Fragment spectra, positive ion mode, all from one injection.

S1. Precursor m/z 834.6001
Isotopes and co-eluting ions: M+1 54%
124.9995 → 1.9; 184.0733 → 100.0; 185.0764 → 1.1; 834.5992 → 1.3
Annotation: [M+H]+ of PC 40:6, C48H84NO8P. It comes off at 10.8 min. Energy setting: 30.
Fragment ions: 184.0733: C5H15NO4P+ | 834.5992: C48H85NO8P+ precursor

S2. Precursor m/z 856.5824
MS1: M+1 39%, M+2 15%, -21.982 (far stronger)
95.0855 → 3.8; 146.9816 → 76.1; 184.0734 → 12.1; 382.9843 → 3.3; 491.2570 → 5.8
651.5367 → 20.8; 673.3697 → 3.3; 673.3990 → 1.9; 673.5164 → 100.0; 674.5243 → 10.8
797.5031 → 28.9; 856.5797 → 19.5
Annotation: C48H84NNaO8P+; most likely C48H84NO8P as [M+Na]+. No structure assigned. It comes off at 10.9 min. Energy setting: 30.
Fragment ions: 146.9816: C2H5NaO4P+ | 651.5367: C46H69NO+• | 856.5797: C48H84NNaO8P+ precursor

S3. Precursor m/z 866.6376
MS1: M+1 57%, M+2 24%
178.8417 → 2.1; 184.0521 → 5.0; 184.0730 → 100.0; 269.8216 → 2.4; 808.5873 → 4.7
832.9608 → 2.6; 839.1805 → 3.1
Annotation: No confident match or formula. It comes off at 10.9 min. Energy setting: 30.

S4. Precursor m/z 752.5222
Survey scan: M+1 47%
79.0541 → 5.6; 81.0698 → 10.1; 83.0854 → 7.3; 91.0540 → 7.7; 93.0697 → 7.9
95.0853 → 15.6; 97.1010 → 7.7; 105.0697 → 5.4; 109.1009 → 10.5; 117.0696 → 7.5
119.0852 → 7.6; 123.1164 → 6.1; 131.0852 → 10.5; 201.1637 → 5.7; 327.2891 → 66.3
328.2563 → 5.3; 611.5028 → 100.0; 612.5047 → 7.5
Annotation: Level 3: PE 37:5 | C42H74NO8P | [M+H]+. Only the total of carbons and double bonds is known. It comes off at 10.9 min. Energy setting: 30.
Fragment ions: 79.0541: C6H7+ | 81.0698: C6H9+ | 83.0854: C6H11+ | 91.0540: C7H7+ | 93.0697: C7H9+ | 95.0853: C7H11+ | 97.1010: C7H13+ | 105.0697: C8H9+ | 109.1009: C8H13+ | 117.0696: C9H9+ | 119.0852: C9H11+ | 123.1164: C9H15+ | 131.0852: C10H11+ | 201.1637: C15H21+ | 327.2891: C20H39O3+ | 611.5028: C40H67O4+

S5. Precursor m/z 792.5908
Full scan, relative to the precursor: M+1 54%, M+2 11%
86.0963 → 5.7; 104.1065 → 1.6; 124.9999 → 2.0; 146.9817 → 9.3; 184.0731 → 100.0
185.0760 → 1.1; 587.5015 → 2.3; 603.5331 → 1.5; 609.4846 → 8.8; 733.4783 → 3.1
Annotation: [M+H]+ of PC O-38:6, C46H82NO7P. It comes off at 10.9 min. Energy setting: 30.
Fragment ions: 86.0963: C5H12N+ | 184.0731: C5H15NO4P+ | 609.4846: C33H70O7P+

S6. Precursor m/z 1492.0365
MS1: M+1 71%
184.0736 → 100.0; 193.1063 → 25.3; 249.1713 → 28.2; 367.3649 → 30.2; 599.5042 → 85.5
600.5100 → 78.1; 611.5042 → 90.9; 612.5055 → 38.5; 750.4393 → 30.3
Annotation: Unknown. It comes off at 10.9 min. Energy setting: 30.

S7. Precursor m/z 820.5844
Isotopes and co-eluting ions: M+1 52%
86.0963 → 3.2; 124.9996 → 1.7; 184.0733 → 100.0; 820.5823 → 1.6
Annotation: C47H83NO8P+; most likely C47H82NO8P as [M+H]+. No structure assigned. Likely class: Glycerophospholipids. It comes off at 11.0 min. Energy setting: 30.
Fragment ions: 184.0733: C5H15NO4P+ | 820.5823: C47H83NO8P+ precursor

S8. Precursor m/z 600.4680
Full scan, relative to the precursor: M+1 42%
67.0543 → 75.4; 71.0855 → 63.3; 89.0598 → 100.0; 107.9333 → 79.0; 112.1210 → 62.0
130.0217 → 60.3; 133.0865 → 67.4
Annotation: [M+NH4]+ of C30H62O10: Polidocanol, CCCCCCCCCCCCOCCOCCOCCOCCOCCOCCOCCOCCOCCO, or an isomer much like it. It comes off at 11.0 min. Energy setting: 30.
Fragment ions: 67.0543: C5H7+ | 71.0855: C5H11+ | 89.0598: C4H9O2+ | 133.0865: C6H13O3+
Structure candidates for C30H62O10 [M+NH4]+, most likely first: 47% Polidocanol, CCCCCCCCCCCCOCCOCCOCCOCCOCCOCCOCCOCCOCCO | 7% CCCCCCCOCCOCCOCCOCCOCCOCCOCCOCCOCCOCCCCC | 46% not listed

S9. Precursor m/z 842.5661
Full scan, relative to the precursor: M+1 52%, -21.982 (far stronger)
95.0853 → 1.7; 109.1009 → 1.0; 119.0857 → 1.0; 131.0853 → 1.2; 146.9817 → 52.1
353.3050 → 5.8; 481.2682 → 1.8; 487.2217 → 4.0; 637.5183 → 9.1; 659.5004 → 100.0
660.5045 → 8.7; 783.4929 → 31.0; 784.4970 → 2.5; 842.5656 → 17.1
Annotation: C47H82NNaO8P+; most likely C47H82NO8P as [M+Na]+. No structure assigned. It comes off at 11.0 min. Energy setting: 30.
Fragment ions: 146.9817: C2H5NaO4P+ | 353.3050: C22H41O3+ | 637.5183: C42H69O4+ | 783.4929: C44H73NaO8P+ (loss of C3H9N) | 842.5656: C47H82NNaO8P+ precursor

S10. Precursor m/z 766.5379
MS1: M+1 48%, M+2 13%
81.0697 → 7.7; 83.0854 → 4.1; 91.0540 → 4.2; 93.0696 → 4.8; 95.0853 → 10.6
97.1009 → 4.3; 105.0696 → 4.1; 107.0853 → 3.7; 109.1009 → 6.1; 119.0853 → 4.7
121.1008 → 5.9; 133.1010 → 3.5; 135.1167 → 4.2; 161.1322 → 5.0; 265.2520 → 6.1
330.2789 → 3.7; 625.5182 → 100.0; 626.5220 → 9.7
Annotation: Fragments are those of a phosphatidylethanolamine. Mass fits PE 38:5, C43H76NO8P, as [M+H]+. It comes off at 11.1 min. Energy setting: 30.
Fragment ions: 81.0697: C6H9+ | 83.0854: C6H11+ | 91.0540: C7H7+ | 93.0696: C7H9+ | 95.0853: C7H11+ | 97.1009: C7H13+ | 105.0696: C8H9+ | 109.1009: C8H13+ | 119.0853: C9H11+ | 121.1008: C9H13+ | 135.1167: C10H15+ | 161.1322: C12H17+ | 265.2520: C18H33O+ | 625.5182: C41H69O4+

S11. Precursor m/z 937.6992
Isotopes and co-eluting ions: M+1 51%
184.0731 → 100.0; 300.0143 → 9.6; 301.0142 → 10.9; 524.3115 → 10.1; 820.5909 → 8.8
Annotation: Unknown. It comes off at 11.2 min. Energy setting: 30.

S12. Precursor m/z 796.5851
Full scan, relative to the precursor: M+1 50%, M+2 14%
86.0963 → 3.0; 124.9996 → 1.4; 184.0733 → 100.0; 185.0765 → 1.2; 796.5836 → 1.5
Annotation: Best ion formula, uncertain: C45H83NO8P+. It comes off at 11.2 min. Energy setting: 30.
Fragment ions: 184.0733: C5H15NO4P+ | 796.5836: C45H83NO8P+ precursor

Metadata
Species: Caenorhabditis elegans
Acquired on: Thermo Orbitrap ID-X Tribrid
This injection: method: positive mode lipidomics, C18; time: day 1 adult; genotype: wild type; material: whole worms (day 1 adults); medium: NGM plates with OP50, 51 mM NaCl; chromatography: Reversed phase; Thermo Accucore Vanquish C18+ UHPLC (100 x 2.1mm, 1.5um)
Project: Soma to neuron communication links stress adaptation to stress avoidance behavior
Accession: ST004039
